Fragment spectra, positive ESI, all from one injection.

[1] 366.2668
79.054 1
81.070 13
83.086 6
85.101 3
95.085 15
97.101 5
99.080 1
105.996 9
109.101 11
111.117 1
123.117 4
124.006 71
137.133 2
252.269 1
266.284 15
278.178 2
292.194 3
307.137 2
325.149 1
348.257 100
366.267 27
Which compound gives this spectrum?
Likely formula C18H39NO4S ([M+H]+, ion C18H40NO4S+). Elutes at 284 s.
Chance of each structure for C18H39NO4S [M+H]+: 2-amino-3-hydroxy-octadecane-1-sulfonate, CCCCCCCCCCCCCCCC(O)C(N)CS(=O)(=O)O: 49%; other: 51%
Peak assignments: 366.267: C18H40NO4S+ (precursor); 348.257: C18H38NO3S+ (H2O lost); 266.284: C18H36N+ (H4O4S lost); 124.006: C2H6NO3S+; 109.101: C8H13+; 105.996: C2H4NO2S+; 97.101: C7H13+; 95.085: C7H11+; 83.086: C6H11+; 81.070: C6H9+

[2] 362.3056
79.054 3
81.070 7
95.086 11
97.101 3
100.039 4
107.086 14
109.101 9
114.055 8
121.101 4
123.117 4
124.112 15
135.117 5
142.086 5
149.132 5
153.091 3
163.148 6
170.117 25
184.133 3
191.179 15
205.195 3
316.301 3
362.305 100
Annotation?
Ion formula C23H40NO2+; adduct and structure open. Elutes at 287 s.
Peak assignments: 362.305: C23H40NO2+ (precursor); 316.301: C22H38N+ (CH2O2 lost); 205.195: C15H25+; 191.179: C14H23+; 184.133: C10H18NO2+; 170.117: C9H16NO2+; 163.148: C12H19+; 153.091: C9H13O2+; 149.132: C11H17+; 142.086: C7H12NO2+; 135.117: C10H15+; 124.112: C8H14N+; 123.117: C9H15+; 121.101: C9H13+; 114.055: C5H8NO2+; 109.101: C8H13+; 107.086: C8H11+; 100.039: C4H6NO2+; 97.101: C7H13+; 95.086: C7H11+; 81.070: C6H9+; 79.054: C6H7+

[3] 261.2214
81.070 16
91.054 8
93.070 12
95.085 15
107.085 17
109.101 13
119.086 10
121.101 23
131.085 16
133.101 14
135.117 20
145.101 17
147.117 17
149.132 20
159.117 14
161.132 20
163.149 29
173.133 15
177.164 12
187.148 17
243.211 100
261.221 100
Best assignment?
Ion formula C18H29O+; adduct and structure open. Elutes at 296 s.
Peak assignments: 261.221: C18H29O+ (precursor); 243.211: C18H27+ (H2O lost); 187.148: C14H19+ (C4H10O lost); 177.164: C13H21+ (C5H8O lost); 173.133: C13H17+ (C5H12O lost); 163.149: C12H19+ (C6H10O lost); 161.132: C12H17+; 159.117: C12H15+; 149.132: C11H17+; 147.117: C11H15+; 145.101: C11H13+; 135.117: C10H15+; 133.101: C10H13+; 131.085: C10H11+; 121.101: C9H13+; 119.086: C9H11+; 109.101: C8H13+; 107.085: C8H11+; 95.085: C7H11+; 93.070: C7H9+; 91.054: C7H7+; 81.070: C6H9+

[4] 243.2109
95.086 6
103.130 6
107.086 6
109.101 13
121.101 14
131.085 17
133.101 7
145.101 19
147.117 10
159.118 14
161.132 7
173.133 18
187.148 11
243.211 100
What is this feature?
Ion formula C18H27+; adduct and structure open. Elutes at 300 s.
Peak assignments: 243.211: C18H27+ (precursor); 187.148: C14H19+ (C4H8 lost); 173.133: C13H17+ (C5H10 lost); 161.132: C12H17+ (C6H10 lost); 159.118: C12H15+ (C6H12 lost); 147.117: C11H15+ (C7H12 lost); 145.101: C11H13+ (C7H14 lost); 133.101: C10H13+; 131.085: C10H11+; 121.101: C9H13+; 109.101: C8H13+; 107.086: C8H11+; 95.086: C7H11+

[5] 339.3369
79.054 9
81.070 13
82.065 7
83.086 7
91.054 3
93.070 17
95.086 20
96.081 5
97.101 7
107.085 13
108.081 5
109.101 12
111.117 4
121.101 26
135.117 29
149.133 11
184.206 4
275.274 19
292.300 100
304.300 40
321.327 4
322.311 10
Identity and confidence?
Likely formula C21H42N2O ([M+H]+, ion C21H43N2O+). Elutes at 303 s.
Peak assignments: 322.311: C21H40NO+ (NH3 lost); 304.300: C21H38N+ (H2O + NH3 lost); 292.300: C20H38N+ (CH5NO lost); 275.274: C20H35+ (CH8N2O lost); 184.206: C12H26N+; 149.133: C11H17+; 135.117: C10H15+; 121.101: C9H13+; 109.101: C8H13+; 108.081: C7H10N+; 107.085: C8H11+; 97.101: C7H13+; 96.081: C6H10N+; 95.086: C7H11+; 93.070: C7H9+; 83.086: C6H11+; 82.065: C5H8N+; 81.070: C6H9+; 79.054: C6H7+

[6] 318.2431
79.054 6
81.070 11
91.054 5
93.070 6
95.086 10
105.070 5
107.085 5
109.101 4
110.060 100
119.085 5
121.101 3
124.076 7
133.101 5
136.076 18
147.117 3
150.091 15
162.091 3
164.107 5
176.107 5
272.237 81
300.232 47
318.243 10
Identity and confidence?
Likely formula C20H31NO2 ([M+H]+, ion C20H32NO2+). Elutes at 303 s.
Peak assignments: 318.243: C20H32NO2+ (precursor); 300.232: C20H30NO+ (H2O lost); 272.237: C19H30N+ (CH2O2 lost); 176.107: C11H14NO+; 164.107: C10H14NO+; 150.091: C9H12NO+; 136.076: C8H10NO+; 133.101: C10H13+; 124.076: C7H10NO+; 119.085: C9H11+; 110.060: C6H8NO+; 109.101: C8H13+; 107.085: C8H11+; 105.070: C8H9+; 95.086: C7H11+; 93.070: C7H9+; 91.054: C7H7+; 81.070: C6H9+; 79.054: C6H7+

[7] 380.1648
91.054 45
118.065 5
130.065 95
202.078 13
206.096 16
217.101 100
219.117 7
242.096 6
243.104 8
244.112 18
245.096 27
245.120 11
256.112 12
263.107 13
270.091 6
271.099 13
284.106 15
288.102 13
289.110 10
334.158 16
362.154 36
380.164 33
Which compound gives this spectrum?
Likely formula C26H21NO2 ([M+H]+, ion C26H22NO2+). Elutes at 305 s.
Peak assignments: 380.164: C26H22NO2+ (precursor); 362.154: C26H20NO+ (H2O lost); 334.158: C25H20N+ (CH2O2 lost); 289.110: C19H15NO2+•; 288.102: C19H14NO2+ (C7H8 lost); 284.106: C20H14NO+ (C6H8O lost); 271.099: C19H13NO+•; 270.091: C19H12NO+; 263.107: C18H15O2+; 256.112: C19H14N+; 245.120: C18H15N+•; 245.096: C18H13O+; 244.112: C18H14N+; 242.096: C18H12N+; 219.117: C17H15+; 217.101: C17H13+; 206.096: C15H12N+; 202.078: C16H10+•; 130.065: C9H8N+; 118.065: C8H8N+; 91.054: C7H7+

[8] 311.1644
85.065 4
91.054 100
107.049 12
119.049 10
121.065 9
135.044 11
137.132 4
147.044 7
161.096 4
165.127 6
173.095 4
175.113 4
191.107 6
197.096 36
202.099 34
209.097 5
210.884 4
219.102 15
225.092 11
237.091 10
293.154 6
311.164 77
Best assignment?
Ion formula C20H23O3+; adduct and structure open. Elutes at 309 s.
Peak assignments: 311.164: C20H23O3+ (precursor); 293.154: C20H21O2+ (H2O lost); 237.091: C16H13O2+ (C4H10O lost); 225.092: C15H13O2+ (C5H10O lost); 219.102: C13H15O3+ (C7H8 lost); 209.097: C15H13O+; 202.099: C13H14O2+•; 197.096: C14H13O+; 191.107: C12H15O2+; 165.127: C11H17O+; 161.096: C11H13O+; 147.044: C9H7O2+; 135.044: C8H7O2+; 121.065: C8H9O+; 119.049: C8H7O+; 107.049: C7H7O+; 91.054: C7H7+

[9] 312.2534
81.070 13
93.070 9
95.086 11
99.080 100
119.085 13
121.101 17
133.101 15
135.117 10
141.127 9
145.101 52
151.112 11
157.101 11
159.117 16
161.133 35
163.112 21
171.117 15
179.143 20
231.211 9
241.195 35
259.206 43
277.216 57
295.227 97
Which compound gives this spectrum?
Ion formula C18H34NO3+; adduct and structure open. Elutes at 314 s.
Peak assignments: 295.227: C18H31O3+ (NH3 lost); 277.216: C18H29O2+ (H2O + NH3 lost); 259.206: C18H27O+ (2 H2O + NH3 lost); 241.195: C18H25+ (H9NO3 lost); 231.211: C17H27+ (CH7NO3 lost); 179.143: C12H19O+; 171.117: C13H15+; 163.112: C11H15O+; 161.133: C12H17+; 159.117: C12H15+; 157.101: C12H13+; 151.112: C10H15O+; 145.101: C11H13+; 141.127: C9H17O+; 135.117: C10H15+; 133.101: C10H13+; 121.101: C9H13+; 119.085: C9H11+; 99.080: C6H11O+; 95.086: C7H11+; 93.070: C7H9+; 81.070: C6H9+

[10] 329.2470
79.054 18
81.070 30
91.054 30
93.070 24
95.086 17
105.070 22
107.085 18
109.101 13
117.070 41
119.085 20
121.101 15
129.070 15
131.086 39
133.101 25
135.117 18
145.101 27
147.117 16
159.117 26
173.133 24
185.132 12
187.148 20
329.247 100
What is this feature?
Ion formula C22H33O2+; adduct and structure open. Elutes at 318 s.
Peak assignments: 329.247: C22H33O2+ (precursor); 187.148: C14H19+; 185.132: C14H17+; 173.133: C13H17+; 159.117: C12H15+; 147.117: C11H15+; 145.101: C11H13+; 135.117: C10H15+; 133.101: C10H13+; 131.086: C10H11+; 129.070: C10H9+; 121.101: C9H13+; 119.085: C9H11+; 117.070: C9H9+; 109.101: C8H13+; 107.085: C8H11+; 105.070: C8H9+; 95.086: C7H11+; 93.070: C7H9+; 91.054: C7H7+; 81.070: C6H9+; 79.054: C6H7+

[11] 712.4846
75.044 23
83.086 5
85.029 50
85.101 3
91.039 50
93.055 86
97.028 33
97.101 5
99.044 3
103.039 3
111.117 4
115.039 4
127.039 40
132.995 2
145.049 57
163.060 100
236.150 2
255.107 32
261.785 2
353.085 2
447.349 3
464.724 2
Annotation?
Likely formula C35H66O13 ([M+NH4]+, ion C35H70NO13+). Elutes at 327 s.
Peak assignments: 255.107: C9H19O8+; 163.060: C6H11O5+; 145.049: C6H9O4+; 127.039: C6H7O3+; 111.117: C8H15+; 97.101: C7H13+; 97.028: C5H5O2+; 93.055: C3H9O3+; 91.039: C3H7O3+; 85.029: C4H5O2+; 83.086: C6H11+; 75.044: C3H7O2+

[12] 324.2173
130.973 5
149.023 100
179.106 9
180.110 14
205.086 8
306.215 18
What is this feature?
Ion formula C18H30NO4+; adduct and structure open. Elutes at 329 s.
Peak assignments: 179.106: C11H15O2+; 149.023: C8H5O3+

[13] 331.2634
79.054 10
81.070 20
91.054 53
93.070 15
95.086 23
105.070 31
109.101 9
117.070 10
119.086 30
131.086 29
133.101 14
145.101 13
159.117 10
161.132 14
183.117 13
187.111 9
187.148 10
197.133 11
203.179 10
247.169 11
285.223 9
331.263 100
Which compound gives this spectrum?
Ion formula C22H35O2+; adduct and structure open. Elutes at 343 s.
Peak assignments: 331.263: C22H35O2+ (precursor); 247.169: C16H23O2+ (C6H12 lost); 203.179: C15H23+; 187.148: C14H19+; 187.111: C13H15O+; 161.132: C12H17+; 159.117: C12H15+; 145.101: C11H13+; 133.101: C10H13+; 131.086: C10H11+; 119.086: C9H11+; 117.070: C9H9+; 109.101: C8H13+; 105.070: C8H9+; 95.086: C7H11+; 93.070: C7H9+; 91.054: C7H7+; 81.070: C6H9+; 79.054: C6H7+

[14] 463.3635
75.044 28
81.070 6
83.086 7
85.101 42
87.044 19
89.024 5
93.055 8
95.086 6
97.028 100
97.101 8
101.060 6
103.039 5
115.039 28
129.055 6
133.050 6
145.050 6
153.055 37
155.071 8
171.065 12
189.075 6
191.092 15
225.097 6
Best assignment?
Likely formula C25H50O7 ([M+H]+, ion C25H51O7+). Elutes at 349 s.
Chance of each structure for C25H50O7 [M+H]+: sacrotride A, CCCCCCC(C)CCCCCCCCCOCC(O)COC1C(O)C(O)C(O)C1O: 28%; CC(C)CCCCCCCCCCCCCCOCC(O)COC1C(O)C(O)C(O)C1O: 10%; other: 62%
Peak assignments: 225.097: C8H17O7+; 191.092: C8H15O5+; 189.075: C8H13O5+; 171.065: C8H11O4+; 155.071: C8H11O3+; 153.055: C8H9O3+; 145.050: C6H9O4+; 133.050: C5H9O4+; 129.055: C6H9O3+; 115.039: C5H7O3+; 103.039: C4H7O3+; 101.060: C5H9O2+; 97.101: C7H13+; 97.028: C5H5O2+; 95.086: C7H11+; 93.055: C3H9O3+; 89.024: C3H5O3+; 87.044: C4H7O2+; 85.101: C6H13+; 83.086: C6H11+; 81.070: C6H9+; 75.044: C3H7O2+

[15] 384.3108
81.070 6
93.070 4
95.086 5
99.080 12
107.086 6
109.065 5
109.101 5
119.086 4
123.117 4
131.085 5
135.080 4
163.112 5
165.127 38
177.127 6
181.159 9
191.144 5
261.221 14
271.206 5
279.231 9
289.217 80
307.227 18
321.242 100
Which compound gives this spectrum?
Ion formula C22H42NO4+; adduct and structure open. Elutes at 352 s.
Peak assignments: 321.242: C20H33O3+ (C2H9NO lost); 307.227: C19H31O3+ (C3H11NO lost); 289.217: C19H29O2+ (C3H13NO2 lost); 279.231: C18H31O2+; 271.206: C19H27O+; 191.144: C13H19O+; 181.159: C12H21O+; 177.127: C12H17O+; 165.127: C11H17O+; 163.112: C11H15O+; 135.080: C9H11O+; 131.085: C10H11+; 119.086: C9H11+; 109.101: C8H13+; 109.065: C7H9O+; 107.086: C8H11+; 99.080: C6H11O+; 95.086: C7H11+; 81.070: C6H9+

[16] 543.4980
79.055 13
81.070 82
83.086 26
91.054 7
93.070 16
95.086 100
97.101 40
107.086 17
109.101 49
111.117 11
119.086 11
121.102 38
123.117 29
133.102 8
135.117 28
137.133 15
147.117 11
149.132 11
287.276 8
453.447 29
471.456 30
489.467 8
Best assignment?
Likely formula C33H66O5 ([M+H]+, ion C33H67O5+). Elutes at 392 s.
Chance of each structure for C33H66O5 [M+H]+: 2-[2,2,3,3-tetrakis(2-hydroxyethyl)cyclotricosyl]ethanol, OCCC1CCCCCCCCCCCCCCCCCCCCC(CCO)(CCO)C1(CCO)CCO: 20%; cyclotritriacontane-1,1,2,2,3-pentol, OC1CCCCCCCCCCCCCCCCCCCCCCCCCCCCCCC(O)(O)C1(O)O: 10%; [2,2,3,3-tetrakis(hydroxymethyl)cyclooctacosyl]methanol, OCC1CCCCCCCCCCCCCCCCCCCCCCCCCC(CO)(CO)C1(CO)CO: 7%; other: 63%
Peak assignments: 489.467: C33H61O2+ (3 H2O lost); 471.456: C33H59O+ (H8O4 lost); 453.447: C33H57+ (H10O5 lost); 149.132: C11H17+; 147.117: C11H15+; 137.133: C10H17+; 135.117: C10H15+; 133.102: C10H13+; 123.117: C9H15+; 121.102: C9H13+; 119.086: C9H11+; 111.117: C8H15+; 109.101: C8H13+; 107.086: C8H11+; 97.101: C7H13+; 95.086: C7H11+; 93.070: C7H9+; 91.054: C7H7+; 83.086: C6H11+; 81.070: C6H9+; 79.055: C6H7+

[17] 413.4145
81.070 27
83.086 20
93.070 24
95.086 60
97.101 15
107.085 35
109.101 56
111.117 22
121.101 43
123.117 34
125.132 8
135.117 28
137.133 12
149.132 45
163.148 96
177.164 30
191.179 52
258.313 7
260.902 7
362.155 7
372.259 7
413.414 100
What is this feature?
Ion formula C30H53+; adduct and structure open. Elutes at 427 s.
Peak assignments: 413.414: C30H53+ (precursor); 191.179: C14H23+; 177.164: C13H21+; 163.148: C12H19+; 149.132: C11H17+; 137.133: C10H17+; 135.117: C10H15+; 125.132: C9H17+; 123.117: C9H15+; 121.101: C9H13+; 111.117: C8H15+; 109.101: C8H13+; 107.085: C8H11+; 97.101: C7H13+; 95.086: C7H11+; 93.070: C7H9+; 83.086: C6H11+; 81.070: C6H9+

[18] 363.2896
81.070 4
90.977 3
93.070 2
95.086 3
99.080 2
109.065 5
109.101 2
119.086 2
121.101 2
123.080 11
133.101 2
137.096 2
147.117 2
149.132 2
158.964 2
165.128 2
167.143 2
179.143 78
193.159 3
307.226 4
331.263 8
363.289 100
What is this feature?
Ion formula C23H39O3+; adduct and structure open. Elutes at 428 s.
Peak assignments: 363.289: C23H39O3+ (precursor); 331.263: C22H35O2+ (CH4O lost); 307.226: C19H31O3+ (C4H8 lost); 179.143: C12H19O+; 123.080: C8H11O+; 109.065: C7H9O+; 81.070: C6H9+

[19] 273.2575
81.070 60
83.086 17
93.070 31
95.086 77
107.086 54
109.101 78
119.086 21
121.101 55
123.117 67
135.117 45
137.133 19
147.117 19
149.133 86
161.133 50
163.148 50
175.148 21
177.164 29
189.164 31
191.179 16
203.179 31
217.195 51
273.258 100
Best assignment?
Ion formula C20H33+; adduct and structure open. Elutes at 433 s.
Peak assignments: 273.258: C20H33+ (precursor); 217.195: C16H25+ (C4H8 lost); 203.179: C15H23+ (C5H10 lost); 191.179: C14H23+ (C6H10 lost); 189.164: C14H21+ (C6H12 lost); 177.164: C13H21+ (C7H12 lost); 175.148: C13H19+ (C7H14 lost); 163.148: C12H19+; 161.133: C12H17+; 149.133: C11H17+; 147.117: C11H15+; 137.133: C10H17+; 135.117: C10H15+; 123.117: C9H15+; 121.101: C9H13+; 119.086: C9H11+; 109.101: C8H13+; 107.086: C8H11+; 95.086: C7H11+; 93.070: C7H9+; 83.086: C6H11+; 81.070: C6H9+

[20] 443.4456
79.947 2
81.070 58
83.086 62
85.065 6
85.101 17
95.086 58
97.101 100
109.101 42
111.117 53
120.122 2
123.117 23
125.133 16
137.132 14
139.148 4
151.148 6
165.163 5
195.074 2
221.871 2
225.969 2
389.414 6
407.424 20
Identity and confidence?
Likely formula C28H58O3 ([M+H]+, ion C28H59O3+). Likely class: Fatty Acyls. Elutes at 434 s.
Chance of each structure for C28H58O3 [M+H]+: octacosane-1,10,28-triol, OCCCCCCCCCCCCCCCCCCC(O)CCCCCCCCCO: 17%; octacosane-1,3,27-triol, CC(O)CCCCCCCCCCCCCCCCCCCCCCCC(O)CCO: 6%; other: 77%
Peak assignments: 407.424: C28H55O+ (2 H2O lost); 389.414: C28H53+ (3 H2O lost); 165.163: C12H21+; 151.148: C11H19+; 139.148: C10H19+; 137.132: C10H17+; 125.133: C9H17+; 123.117: C9H15+; 111.117: C8H15+; 109.101: C8H13+; 97.101: C7H13+; 95.086: C7H11+; 85.101: C6H13+; 85.065: C5H9O+; 83.086: C6H11+; 81.070: C6H9+

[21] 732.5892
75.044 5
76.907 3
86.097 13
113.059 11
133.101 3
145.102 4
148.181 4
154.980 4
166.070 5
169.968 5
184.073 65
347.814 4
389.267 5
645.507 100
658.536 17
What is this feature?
[M+H]+ of PC O-33:1, C41H82NO7P (rule-based lipid annotation). Sum composition; the individual chains are not resolved. Elutes at 475 s.
Peak assignments: 184.073: C5H15NO4P+; 145.102: C11H13+; 113.059: C6H9O2+; 86.097: C5H12N+; 75.044: C3H7O2+

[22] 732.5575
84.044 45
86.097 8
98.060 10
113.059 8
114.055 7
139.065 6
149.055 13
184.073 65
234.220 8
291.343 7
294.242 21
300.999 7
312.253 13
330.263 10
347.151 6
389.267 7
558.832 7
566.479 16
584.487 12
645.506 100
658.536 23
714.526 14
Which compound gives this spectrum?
Fragments are those of a phosphatidylcholine. Mass fits PC 32:1, C40H78NO8P, as [M+H]+. Elutes at 480 s.
Peak assignments: 566.479: C34H64NO5+; 389.267: C24H37O4+; 330.263: C18H36NO4+; 312.253: C18H34NO3+; 294.242: C18H32NO2+; 184.073: C5H15NO4P+; 114.055: C5H8NO2+; 113.059: C6H9O2+; 98.060: C5H8NO+; 86.097: C5H12N+; 84.044: C4H6NO+

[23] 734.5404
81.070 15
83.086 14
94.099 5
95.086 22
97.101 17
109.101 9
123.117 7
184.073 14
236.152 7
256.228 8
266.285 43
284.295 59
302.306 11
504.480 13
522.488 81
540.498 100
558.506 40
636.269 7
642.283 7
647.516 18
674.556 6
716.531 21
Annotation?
Likely formula C39H75NO11 ([M+H]+, ion C39H76NO11+). Elutes at 485 s.
Peak assignments: 716.531: C39H74NO10+ (H2O lost); 540.498: C33H66NO4+; 522.488: C33H64NO3+; 302.306: C18H40NO2+; 284.295: C18H38NO+; 266.285: C18H36N+; 256.228: C15H30NO2+; 184.073: C9H12O4+•; 123.117: C9H15+; 109.101: C8H13+; 97.101: C7H13+; 95.086: C7H11+; 83.086: C6H11+; 81.070: C6H9+

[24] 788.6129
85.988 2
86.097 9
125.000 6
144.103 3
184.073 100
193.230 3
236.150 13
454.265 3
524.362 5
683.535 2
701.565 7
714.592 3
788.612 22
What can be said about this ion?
Fragments are those of a phosphatidylcholine. Mass fits PC 36:1, C44H86NO8P, as [M+H]+. Elutes at 520 s.
Peak assignments: 788.612: C44H87NO8P+ (precursor); 236.150: C10H22NO5+; 184.073: C5H15NO4P+; 125.000: C2H6O4P+; 86.097: C5H12N+

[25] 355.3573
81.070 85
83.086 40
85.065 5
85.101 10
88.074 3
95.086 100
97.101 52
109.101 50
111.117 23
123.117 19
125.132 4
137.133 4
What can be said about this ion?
Likely formula C23H46O2 ([M+H]+, ion C23H47O2+). Elutes at 526 s.
Peak assignments: 125.132: C9H17+; 123.117: C9H15+; 111.117: C8H15+; 109.101: C8H13+; 97.101: C7H13+; 95.086: C7H11+; 85.101: C6H13+; 85.065: C5H9O+; 83.086: C6H11+; 81.070: C6H9+

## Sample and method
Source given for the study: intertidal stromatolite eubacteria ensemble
Mass spectrometer: Q Exactive
Preparation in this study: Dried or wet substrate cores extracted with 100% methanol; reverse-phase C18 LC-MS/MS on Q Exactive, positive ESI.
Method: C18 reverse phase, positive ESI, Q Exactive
Setting: Lower of pool
Material: stromatolite substrate core
Core depth: top
Extract: methanol (100%)
Time: day 2
Project: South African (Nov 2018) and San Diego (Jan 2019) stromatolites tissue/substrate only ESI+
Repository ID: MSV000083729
